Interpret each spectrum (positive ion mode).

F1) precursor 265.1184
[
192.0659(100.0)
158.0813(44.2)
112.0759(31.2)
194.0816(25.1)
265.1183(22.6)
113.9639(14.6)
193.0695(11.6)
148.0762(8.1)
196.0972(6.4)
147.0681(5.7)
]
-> Composition C13H17N2O4+; not identified further. Observed at 84 s.
Peak assignments: 112.0759 C6H10NO+ | 148.0762 C9H10NO+ | 158.0813 C7H12NO3+ | 192.0659 C10H10NO3+ | 194.0816 C10H12NO3+ | 196.0972 C10H14NO3+ | 265.1183 precursor

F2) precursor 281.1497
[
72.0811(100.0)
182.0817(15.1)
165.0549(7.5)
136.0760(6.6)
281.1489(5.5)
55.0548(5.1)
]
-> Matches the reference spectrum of Val-Tyr. Formula C14H20N2O4, ion [M+H]+, structure CC(C)C(N)C(=O)NC(Cc1ccc(O)cc1)C(=O)O. Class: Organic acids and derivatives > Carboxylic acids and derivatives. Observed at 78 s.
Peak assignments: 55.0548 C4H7+ | 72.0811 C4H10N+ valine immonium | 136.0760 C8H10NO+ tyrosine immonium | 165.0549 C9H9O3+ (piece *C(Cc1ccc(O)cc1)C(=O)O) | 182.0817 C9H12NO3+ (piece *NC(Cc1ccc(O)cc1)C(=O)O) | 281.1489 precursor

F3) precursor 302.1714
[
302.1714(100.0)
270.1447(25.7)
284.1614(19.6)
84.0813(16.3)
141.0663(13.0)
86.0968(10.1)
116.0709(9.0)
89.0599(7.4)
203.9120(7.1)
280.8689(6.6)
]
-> Ion C13H24N3O5+, likely [M+H]+ of C13H23N3O5; structure open. Observed at 99 s.
Peak assignments: 84.0813 C5H10N+ | 86.0968 C5H12N+ | 89.0599 C4H9O2+ | 116.0709 C5H10NO2+ | 141.0663 C6H9N2O2+ | 270.1447 C12H20N3O4+ | 284.1614 C13H22N3O4+ | 302.1714 precursor
Structure candidates for C13H23N3O5 [M+H]+, most likely first: COC(=O)N1CC(O)C(N2CCCCC2)CN1C(=O)OC (16%) | not listed (84%)

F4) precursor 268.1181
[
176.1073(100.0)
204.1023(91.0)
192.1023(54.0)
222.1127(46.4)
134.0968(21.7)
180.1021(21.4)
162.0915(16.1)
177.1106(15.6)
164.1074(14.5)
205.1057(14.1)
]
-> Composition C13H18NO5+; not identified further. Observed at 75 s.
Peak assignments: 134.0968 C9H12N+ | 162.0915 C10H12NO+ | 164.1074 C10H14NO+ | 176.1073 C11H14NO+ | 180.1021 C10H14NO2+ | 192.1023 C11H14NO2+ | 204.1023 C12H14NO2+ | 222.1127 C12H16NO3+

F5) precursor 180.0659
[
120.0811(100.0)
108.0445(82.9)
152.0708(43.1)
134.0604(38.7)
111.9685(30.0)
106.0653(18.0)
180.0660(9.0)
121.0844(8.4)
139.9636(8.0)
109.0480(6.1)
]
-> Composition C9H10NO3+; not identified further. Observed at 93 s.
Peak assignments: 106.0653 C7H8N+ | 108.0445 C6H6NO+ | 134.0604 C8H8NO+ | 152.0708 C8H10NO2+ | 180.0660 precursor
Structure candidates, most likely first: 2-[2-formyl-5-(hydroxymethyl)pyrrol-1-yl]propanoic acid, CC(C(=O)O)n1c(C=O)ccc1CO as [M+H-H2O]+ (in silico) (12%) | CC1C(=O)OCc2ccc(C=O)n21 as [M+H]+ (8%) | not listed (80%)

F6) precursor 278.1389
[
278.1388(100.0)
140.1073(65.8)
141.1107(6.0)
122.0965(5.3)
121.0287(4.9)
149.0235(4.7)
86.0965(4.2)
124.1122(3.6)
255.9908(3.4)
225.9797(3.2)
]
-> Ion C15H20NO4+, likely [M+H]+ of C15H19NO4; structure open. Likely class: Benzene and substituted derivatives. Observed at 93 s.
Peak assignments: 86.0965 C5H12N+ | 121.0287 C7H5O2+ | 122.0965 C8H12N+ | 124.1122 C8H14N+ | 140.1073 C8H14NO+ | 149.0235 C8H5O3+ | 278.1388 precursor

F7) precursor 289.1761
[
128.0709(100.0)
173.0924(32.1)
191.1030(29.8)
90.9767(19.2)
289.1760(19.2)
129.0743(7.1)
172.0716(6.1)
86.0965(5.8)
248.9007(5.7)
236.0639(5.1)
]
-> Ion C13H25N2O5+, likely [M+H]+ of C13H24N2O5; structure open. Likely class: Carboxylic acids and derivatives. Observed at 93 s.
Peak assignments: 86.0965 C5H12N+ | 128.0709 C6H10NO2+ | 173.0924 C7H13N2O3+ | 191.1030 C7H15N2O4+ | 289.1760 precursor

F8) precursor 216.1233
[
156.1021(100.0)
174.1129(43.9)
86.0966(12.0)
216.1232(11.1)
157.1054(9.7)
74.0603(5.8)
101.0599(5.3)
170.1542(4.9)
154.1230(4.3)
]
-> Composition C10H18NO4+; not identified further. Observed at 74 s.
Peak assignments: 74.0603 C3H8NO+ | 86.0966 C5H12N+ | 101.0599 C5H9O2+ | 154.1230 C9H16NO+ | 156.1021 C8H14NO2+ | 174.1129 C8H16NO3+ | 216.1232 precursor

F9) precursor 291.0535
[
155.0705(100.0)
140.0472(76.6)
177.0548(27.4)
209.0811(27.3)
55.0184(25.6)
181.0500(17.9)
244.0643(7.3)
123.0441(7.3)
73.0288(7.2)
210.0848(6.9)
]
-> Ion C11H15O7S+, likely [M+H]+ of C11H14O7S; structure open. Observed at 99 s.
Peak assignments: 55.0184 C3H3O+ | 73.0288 C3H5O2+ | 123.0441 C7H7O2+ | 140.0472 C7H8O3+• | 155.0705 C8H11O3+ | 177.0548 C10H9O3+ | 181.0500 C9H9O4+ | 209.0811 C11H13O4+
Structure candidates for C11H14O7S [M+H]+, most likely first: COc1cc(C(=O)CCS(=O)(=O)O)cc(OC)c1O (in silico) (22%) | not listed (78%)

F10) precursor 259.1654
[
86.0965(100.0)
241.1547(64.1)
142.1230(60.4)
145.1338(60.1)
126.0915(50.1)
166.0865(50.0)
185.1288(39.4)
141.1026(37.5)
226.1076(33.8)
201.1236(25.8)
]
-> Ion C12H23N2O4+, likely [M+H]+ of C12H22N2O4; structure open. Likely class: Carboxylic acids and derivatives. Observed at 112 s.
Peak assignments: 86.0965 C5H12N+ | 126.0915 C7H12NO+ | 141.1026 C7H13N2O+ | 142.1230 C8H16NO+ | 145.1338 C7H17N2O+ | 166.0865 C9H12NO2+ | 185.1288 C9H17N2O2+ | 201.1236 C9H17N2O3+ | 241.1547 C12H21N2O3+
Structure candidates for C12H22N2O4 [M+H]+, most likely first: CCC(=O)NCCCCCNC(=O)CCC(=O)O (in silico) (18%) | not listed (82%)

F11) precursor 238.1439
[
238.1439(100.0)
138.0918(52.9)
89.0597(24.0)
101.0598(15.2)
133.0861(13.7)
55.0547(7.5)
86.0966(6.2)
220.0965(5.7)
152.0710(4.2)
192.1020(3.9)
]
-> Composition C13H20NO3+; not identified further. Observed at 103 s.
Peak assignments: 55.0547 C4H7+ | 86.0966 C5H12N+ | 101.0598 C5H9O2+ | 138.0918 C8H12NO+ | 152.0710 C8H10NO2+ | 192.1020 C11H14NO2+ | 238.1439 precursor
Structure candidates for C13H19NO3 [M+H]+, most likely first: 7-Angelylretronecine, CC=C(C)C(=O)OC1CCN2CC=C(CO)C12 (9%) | CC=C(C)C(=O)OCC1=CCN2CCC(O)C12 (4%) | not listed (87%)

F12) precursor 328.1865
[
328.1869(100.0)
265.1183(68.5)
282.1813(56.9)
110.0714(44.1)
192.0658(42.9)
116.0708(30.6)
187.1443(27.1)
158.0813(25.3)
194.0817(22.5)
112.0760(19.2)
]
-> Ion formula probably C15H26N3O5+. Observed at 85 s.
Peak assignments: 110.0714 C5H8N3+ | 112.0760 C6H10NO+ | 116.0708 C5H10NO2+ | 158.0813 C7H12NO3+ | 187.1443 C9H19N2O2+ | 194.0817 C10H12NO3+ | 265.1183 C13H17N2O4+ | 282.1813 C14H24N3O3+ | 328.1869 precursor

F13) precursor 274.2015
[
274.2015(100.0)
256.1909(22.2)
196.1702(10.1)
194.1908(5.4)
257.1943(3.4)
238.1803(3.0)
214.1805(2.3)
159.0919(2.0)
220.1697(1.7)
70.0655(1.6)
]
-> Ion C14H28NO4+, likely [M+H]+ of C14H27NO4; structure open. Observed at 76 s.
Peak assignments: 70.0655 C4H8N+ | 194.1908 C13H24N+ | 196.1702 C12H22NO+ | 214.1805 C12H24NO2+ | 220.1697 C14H22NO+ | 238.1803 C14H24NO2+ | 256.1909 C14H26NO3+ | 274.2015 precursor

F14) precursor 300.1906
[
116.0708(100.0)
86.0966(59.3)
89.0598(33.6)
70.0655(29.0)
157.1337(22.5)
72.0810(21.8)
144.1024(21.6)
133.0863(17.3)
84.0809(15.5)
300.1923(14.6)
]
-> Ion C14H26N3O4+, likely [M+H]+ of C14H25N3O4; structure open. Likely class: Carboxylic acids and derivatives. Observed at 87 s.
Peak assignments: 70.0655 C4H8N+ | 72.0810 C4H10N+ | 84.0809 C5H10N+ | 86.0966 C5H12N+ | 116.0708 C5H10NO2+ | 144.1024 C7H14NO2+ | 157.1337 C8H17N2O+ | 300.1923 precursor
Structure candidates for C14H25N3O4 [M+H]+, most likely first: Ala-Ile-Pro, CCC(C)C(NC(=O)C(C)N)C(=O)N1CCCC1C(=O)O (50%) | Ala-Leu-Pro, CC(C)CC(NC(=O)C(C)N)C(=O)N1CCCC1C(=O)O (4%) | Leu-Ala-Pro, CC(C)CC(N)C(=O)NC(C)C(=O)N1CCCC1C(=O)O (3%) | not listed (43%)

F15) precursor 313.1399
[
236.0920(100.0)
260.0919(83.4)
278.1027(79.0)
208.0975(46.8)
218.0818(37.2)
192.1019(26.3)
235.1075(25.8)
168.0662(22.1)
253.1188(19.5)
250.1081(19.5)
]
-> Ion C14H21N2O6+, likely [M+H]+ of C14H20N2O6; structure open. Observed at 94 s.
Peak assignments: 168.0662 C8H10NO3+ | 192.1019 C11H14NO2+ | 208.0975 C11H14NO3+ | 218.0818 C12H12NO3+ | 235.1075 C12H15N2O3+ | 236.0920 C12H14NO4+ | 250.1081 C13H16NO4+ | 253.1188 C12H17N2O4+ | 260.0919 C14H14NO4+ | 278.1027 C14H16NO5+

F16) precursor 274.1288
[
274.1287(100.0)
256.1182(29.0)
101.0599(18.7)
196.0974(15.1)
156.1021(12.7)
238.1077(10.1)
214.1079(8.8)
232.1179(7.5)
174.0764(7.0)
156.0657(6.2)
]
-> Composition C12H20NO6+; not identified further. Observed at 71 s.
Peak assignments: 101.0599 C5H9O2+ | 156.0657 C7H10NO3+ | 156.1021 C8H14NO2+ | 174.0764 C7H12NO4+ | 196.0974 C10H14NO3+ | 214.1079 C10H16NO4+ | 232.1179 C10H18NO5+ | 238.1077 C12H16NO4+ | 256.1182 C12H18NO5+ | 274.1287 precursor

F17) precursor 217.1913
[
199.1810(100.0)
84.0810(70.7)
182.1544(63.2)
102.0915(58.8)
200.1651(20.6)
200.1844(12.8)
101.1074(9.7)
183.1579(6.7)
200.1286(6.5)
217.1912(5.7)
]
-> Ion C11H25N2O2+, likely [M+H]+ of C11H24N2O2; structure open. Observed at 95 s.
Peak assignments: 84.0810 C5H10N+ | 101.1074 C5H13N2+ | 102.0915 C5H12NO+ | 182.1544 C11H20NO+ | 199.1810 C11H23N2O+ | 200.1651 C11H22NO2+ | 217.1912 precursor

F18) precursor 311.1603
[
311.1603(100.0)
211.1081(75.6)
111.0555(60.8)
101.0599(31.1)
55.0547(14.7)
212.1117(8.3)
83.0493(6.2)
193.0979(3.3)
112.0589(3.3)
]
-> Best formula C15H22N2O5 as [M+H]+; not identified further. Observed at 69 s.
Peak assignments: 55.0547 C4H7+ | 83.0493 C5H7O+ | 101.0599 C5H9O2+ | 111.0555 C5H7N2O+ | 193.0979 C10H13N2O2+ | 211.1081 C10H15N2O3+ | 311.1603 precursor

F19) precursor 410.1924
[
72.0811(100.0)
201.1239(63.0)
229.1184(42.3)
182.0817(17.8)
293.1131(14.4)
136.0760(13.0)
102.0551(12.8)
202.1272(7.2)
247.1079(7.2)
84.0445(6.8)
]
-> Ion C19H28N3O7+, likely [M+H]+ of C19H27N3O7; structure open. Likely class: Polypeptides. Observed at 96 s.
Peak assignments: 72.0811 C4H10N+ | 84.0445 C4H6NO+ | 102.0551 C4H8NO2+ | 136.0760 C8H10NO+ | 182.0817 C9H12NO3+ | 201.1239 C9H17N2O3+ | 229.1184 C10H17N2O4+ | 247.1079 C13H15N2O3+ | 293.1131 C14H17N2O5+
Structure candidates for C19H27N3O7 [M+H]+, most likely first: Val-Glu-Tyr, CC(C)C(N)C(=O)NC(CCC(=O)O)C(=O)NC(Cc1ccc(O)cc1)C(=O)O (44%) | Glu-Val-Tyr, CC(C)C(NC(=O)C(N)CCC(=O)O)C(=O)NC(Cc1ccc(O)cc1)C(=O)O (5%) | not listed (51%)

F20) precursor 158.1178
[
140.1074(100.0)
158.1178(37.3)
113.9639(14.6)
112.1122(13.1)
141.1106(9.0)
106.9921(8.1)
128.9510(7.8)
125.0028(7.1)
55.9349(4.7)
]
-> Composition C8H16NO2+; not identified further. Observed at 68 s.
Peak assignments: 112.1122 C7H14N+ | 140.1074 C8H14NO+ | 158.1178 precursor

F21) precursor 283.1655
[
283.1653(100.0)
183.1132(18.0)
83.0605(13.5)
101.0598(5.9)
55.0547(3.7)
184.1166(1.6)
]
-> Ion formula probably C14H23N2O4+. Observed at 71 s.
Peak assignments: 55.0547 C4H7+ | 83.0605 C4H7N2+ | 101.0598 C5H9O2+ | 183.1132 C9H15N2O2+ | 283.1653 precursor
Structure candidates for C14H23N2O4 [M]+, most likely first: Cc1n(CCCCC(=O)O)cc[n+]1CCCCC(=O)O (in silico) (16%) | not listed (84%)

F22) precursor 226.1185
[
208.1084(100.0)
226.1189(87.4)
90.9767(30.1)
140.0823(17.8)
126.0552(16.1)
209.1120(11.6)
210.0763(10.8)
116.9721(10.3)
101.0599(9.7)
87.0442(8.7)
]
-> Ion C10H16N3O3+, likely [M+H]+ of C10H15N3O3; structure open. Observed at 75 s.
Peak assignments: 87.0442 C4H7O2+ | 101.0599 C5H9O2+ | 126.0552 C6H8NO2+ | 140.0823 C6H10N3O+ | 208.1084 C10H14N3O2+ | 226.1189 precursor
Structure candidates for C10H15N3O3 [M+H]+, most likely first: O=C(O)CCCn1nc2n(c1=O)CCCC2 (7%) | 4-[(4-methoxy-6-methylpyrimidin-2-yl)amino]butanoic acid, COc1cc(C)nc(NCCCC(=O)O)n1 (7%) | not listed (86%)

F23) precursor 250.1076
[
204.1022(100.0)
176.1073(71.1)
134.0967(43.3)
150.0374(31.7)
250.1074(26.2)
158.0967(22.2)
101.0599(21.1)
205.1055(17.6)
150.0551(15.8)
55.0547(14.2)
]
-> Composition C13H16NO4+; not identified further. Observed at 76 s.
Peak assignments: 55.0547 C4H7+ | 101.0599 C5H9O2+ | 134.0967 C9H12N+ | 150.0551 C8H8NO2+ | 158.0967 C11H12N+ | 176.1073 C11H14NO+ | 204.1022 C12H14NO2+ | 250.1074 precursor

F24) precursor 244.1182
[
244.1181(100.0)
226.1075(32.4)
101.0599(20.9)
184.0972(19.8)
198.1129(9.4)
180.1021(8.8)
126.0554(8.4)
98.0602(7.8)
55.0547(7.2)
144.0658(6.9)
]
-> Composition C11H18NO5+; not identified further. Observed at 82 s.
Peak assignments: 55.0547 C4H7+ | 98.0602 C5H8NO+ | 101.0599 C5H9O2+ | 126.0554 C6H8NO2+ | 144.0658 C6H10NO3+ | 180.1021 C10H14NO2+ | 184.0972 C9H14NO3+ | 198.1129 C10H16NO3+ | 226.1075 C11H16NO4+ | 244.1181 precursor

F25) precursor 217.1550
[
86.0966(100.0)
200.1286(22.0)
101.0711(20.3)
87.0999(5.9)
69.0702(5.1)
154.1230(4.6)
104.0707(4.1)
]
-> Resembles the [M+H]+ spectrum of H-Leu-Ile-OH (CCC(C)C(NC(=O)C(N)CC(C)C)C(=O)O, m/z 245.1860); the precursor differs by -C2H4. Ion C10H21N2O3+, neutral C10H20N2O3. The formula is firmer than the structure. Observed at 68 s.
Peak assignments: 69.0702 C5H9+ | 86.0966 C5H12N+ | 101.0711 C4H9N2O+ | 104.0707 C4H10NO2+

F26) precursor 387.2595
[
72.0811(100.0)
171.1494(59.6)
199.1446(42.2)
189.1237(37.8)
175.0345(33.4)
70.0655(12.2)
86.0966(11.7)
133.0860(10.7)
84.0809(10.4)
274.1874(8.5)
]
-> Ion C18H35N4O5+, likely [M+H]+ of C18H34N4O5; structure open. Likely class: Polypeptides. Observed at 89 s.
Peak assignments: 70.0655 C4H8N+ | 72.0811 C4H10N+ | 84.0809 C5H10N+ | 86.0966 C5H12N+ | 171.1494 C9H19N2O+ | 175.0345 C5H7N2O5+ | 189.1237 C8H17N2O3+ | 199.1446 C10H19N2O2+
Structure candidates for C18H34N4O5 [M+H]+, most likely first: CC(NC(=O)C(NC(=O)C(NC(=O)C(N)C(C)C)C(C)C)C(C)C)C(=O)O (in silico) (14%) | not listed (86%)

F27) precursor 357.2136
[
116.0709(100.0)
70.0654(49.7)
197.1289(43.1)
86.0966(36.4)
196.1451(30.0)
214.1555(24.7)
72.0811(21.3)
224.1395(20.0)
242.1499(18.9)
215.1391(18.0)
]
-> Ion C16H29N4O5+, likely [M+H]+ of C16H28N4O5; structure open. Likely class: Carboxylic acids and derivatives. Observed at 108 s.
Peak assignments: 70.0654 C4H8N+ | 72.0811 C4H10N+ | 86.0966 C5H12N+ | 116.0709 C5H10NO2+ | 196.1451 C10H18N3O+ | 197.1289 C10H17N2O2+ | 214.1555 C10H20N3O2+ | 215.1391 C10H19N2O3+ | 224.1395 C11H18N3O2+ | 242.1499 C11H20N3O3+
Structure candidates for C16H28N4O5 [M+H]+, most likely first: Gln-Ile-Pro, CCC(C)C(NC(=O)C(N)CCC(N)=O)C(=O)N1CCCC1C(=O)O (14%) | Gln-Leu-Pro, CC(C)CC(NC(=O)C(N)CCC(N)=O)C(=O)N1CCCC1C(=O)O (8%) | not listed (78%)

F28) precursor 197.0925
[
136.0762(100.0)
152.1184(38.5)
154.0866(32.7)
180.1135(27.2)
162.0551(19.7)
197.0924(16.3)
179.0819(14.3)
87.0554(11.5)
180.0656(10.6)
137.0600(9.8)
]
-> Composition C9H13N2O3+; not identified further. Observed at 68 s.
Peak assignments: 87.0554 C3H7N2O+ | 136.0762 C8H10NO+ | 137.0600 C8H9O2+ | 154.0866 C8H12NO2+ | 162.0551 C9H8NO2+ | 179.0819 C9H11N2O2+ | 180.0656 C9H10NO3+ | 197.0924 precursor

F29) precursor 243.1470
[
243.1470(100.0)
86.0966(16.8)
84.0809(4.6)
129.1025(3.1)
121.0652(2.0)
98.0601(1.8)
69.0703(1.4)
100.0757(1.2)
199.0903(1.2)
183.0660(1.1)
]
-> Ion C13H20N2NaO+, likely [M+Na]+ of C13H20N2O; structure open. Likely class: Benzene and substituted derivatives. Another ion of the same compound would help confirm this. Observed at 110 s.
Peak assignments: 69.0703 C5H9+ | 84.0809 C5H10N+ | 86.0966 C5H12N+ | 98.0601 C5H8NO+ | 100.0757 C5H10NO+ | 121.0652 C8H9O+ | 129.1025 C6H13N2O+ | 243.1470 precursor

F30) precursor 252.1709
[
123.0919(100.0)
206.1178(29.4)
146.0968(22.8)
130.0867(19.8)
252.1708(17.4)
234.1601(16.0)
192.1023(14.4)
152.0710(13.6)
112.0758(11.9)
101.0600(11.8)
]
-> Ion formula probably C13H22N3O2+. Observed at 90 s.
Peak assignments: 101.0600 C5H9O2+ | 112.0758 C6H10NO+ | 123.0919 C7H11N2+ | 130.0867 C6H12NO2+ | 146.0968 C10H12N+ | 152.0710 C8H10NO2+ | 192.1023 C11H14NO2+ | 206.1178 C12H16NO2+ | 234.1601 C13H20N3O+ | 252.1708 precursor

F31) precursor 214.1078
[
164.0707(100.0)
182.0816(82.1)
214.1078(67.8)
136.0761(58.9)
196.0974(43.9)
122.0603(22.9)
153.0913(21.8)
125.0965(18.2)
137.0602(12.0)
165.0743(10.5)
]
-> Ion C10H16NO4+, likely [M+H]+ of C10H15NO4; structure open. Observed at 112 s.
Peak assignments: 122.0603 C7H8NO+ | 125.0965 C8H13O+ | 136.0761 C8H10NO+ | 137.0602 C8H9O2+ | 153.0913 C9H13O2+ | 164.0707 C9H10NO2+ | 182.0816 C9H12NO3+ | 196.0974 C10H14NO3+ | 214.1078 precursor

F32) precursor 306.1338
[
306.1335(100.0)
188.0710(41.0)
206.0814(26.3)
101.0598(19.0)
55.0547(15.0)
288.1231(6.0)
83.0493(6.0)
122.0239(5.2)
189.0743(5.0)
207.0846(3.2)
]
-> Ion formula probably C16H20NO5+. Observed at 102 s.
Peak assignments: 55.0547 C4H7+ | 83.0493 C5H7O+ | 101.0598 C5H9O2+ | 122.0239 C6H4NO2+ | 188.0710 C11H10NO2+ | 206.0814 C11H12NO3+ | 288.1231 C16H18NO4+ | 306.1335 precursor

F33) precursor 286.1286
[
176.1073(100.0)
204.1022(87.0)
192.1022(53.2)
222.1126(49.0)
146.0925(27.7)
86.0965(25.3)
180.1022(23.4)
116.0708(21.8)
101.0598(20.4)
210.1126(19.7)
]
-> Ion C13H20NO6+, likely [M+H]+ of C13H19NO6; structure open. Observed at 77 s.
Peak assignments: 86.0965 C5H12N+ | 101.0598 C5H9O2+ | 116.0708 C5H10NO2+ | 176.1073 C11H14NO+ | 180.1022 C10H14NO2+ | 192.1022 C11H14NO2+ | 204.1022 C12H14NO2+ | 210.1126 C11H16NO3+ | 222.1126 C12H16NO3+

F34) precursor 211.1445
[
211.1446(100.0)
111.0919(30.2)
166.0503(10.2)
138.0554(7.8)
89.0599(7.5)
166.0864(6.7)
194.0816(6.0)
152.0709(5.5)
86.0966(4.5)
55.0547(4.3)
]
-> Composition C11H19N2O2+; not identified further. Observed at 70 s.
Peak assignments: 55.0547 C4H7+ | 86.0966 C5H12N+ | 111.0919 C6H11N2+ | 138.0554 C7H8NO2+ | 152.0709 C8H10NO2+ | 166.0864 C9H12NO2+ | 211.1446 precursor

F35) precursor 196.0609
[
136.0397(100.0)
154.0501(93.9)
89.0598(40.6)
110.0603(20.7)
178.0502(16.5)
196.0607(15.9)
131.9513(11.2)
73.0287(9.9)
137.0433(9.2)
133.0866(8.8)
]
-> Ion C9H10NO4+, likely [M+H]+ of C9H9NO4; structure open. Observed at 90 s.
Peak assignments: 73.0287 C3H5O2+ | 110.0603 C6H8NO+ | 136.0397 C7H6NO2+ | 154.0501 C7H8NO3+ | 178.0502 C9H8NO3+ | 196.0607 precursor

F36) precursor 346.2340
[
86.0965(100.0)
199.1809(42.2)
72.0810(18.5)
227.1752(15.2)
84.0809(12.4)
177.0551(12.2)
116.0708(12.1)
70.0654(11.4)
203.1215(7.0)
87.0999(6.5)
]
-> Ion C16H32N3O5+, likely [M+H]+ of C16H31N3O5; structure open. Likely class: Polypeptides. Observed at 104 s.
Peak assignments: 70.0654 C4H8N+ | 72.0810 C4H10N+ | 84.0809 C5H10N+ | 86.0965 C5H12N+ | 116.0708 C5H10NO2+ | 177.0551 C10H9O3+ | 199.1809 C11H23N2O+ | 227.1752 C12H23N2O2+

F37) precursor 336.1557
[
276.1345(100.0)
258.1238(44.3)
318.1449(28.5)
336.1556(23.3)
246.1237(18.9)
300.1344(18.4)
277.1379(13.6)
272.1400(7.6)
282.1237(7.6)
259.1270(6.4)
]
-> Ion C16H22N3O5+, likely [M+H]+ of C16H21N3O5; structure open. Observed at 82 s.
Peak assignments: 246.1237 C13H16N3O2+ | 258.1238 C14H16N3O2+ | 272.1400 C15H18N3O2+ | 276.1345 C14H18N3O3+ | 282.1237 C16H16N3O2+ | 300.1344 C16H18N3O3+ | 318.1449 C16H20N3O4+ | 336.1556 precursor

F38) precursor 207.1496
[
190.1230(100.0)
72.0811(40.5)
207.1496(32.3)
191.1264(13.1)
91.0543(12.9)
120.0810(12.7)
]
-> Ion C12H19N2O+, likely [M+H]+ of C12H18N2O; structure open. Likely class: Benzene and substituted derivatives. Observed at 71 s.
Peak assignments: 72.0811 C4H10N+ | 91.0543 C7H7+ | 120.0810 C8H10N+ | 190.1230 C12H16NO+ | 207.1496 precursor
Structure candidates for C12H18N2O [M+H]+, most likely first: N-(4-aminobutyl)-2-phenylacetamide, NCCCCNC(=O)Cc1ccccc1 (in silico) (22%) | not listed (78%)

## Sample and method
Source: Homo sapiens
MS platform: Q Exactive
Preparation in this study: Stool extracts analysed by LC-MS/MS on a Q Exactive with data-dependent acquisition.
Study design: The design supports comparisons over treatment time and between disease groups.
Run details: time: week 14; clinical group: ulcerative colitis; material: feces
Title: Untargeted Metabolomics Samples UCSD
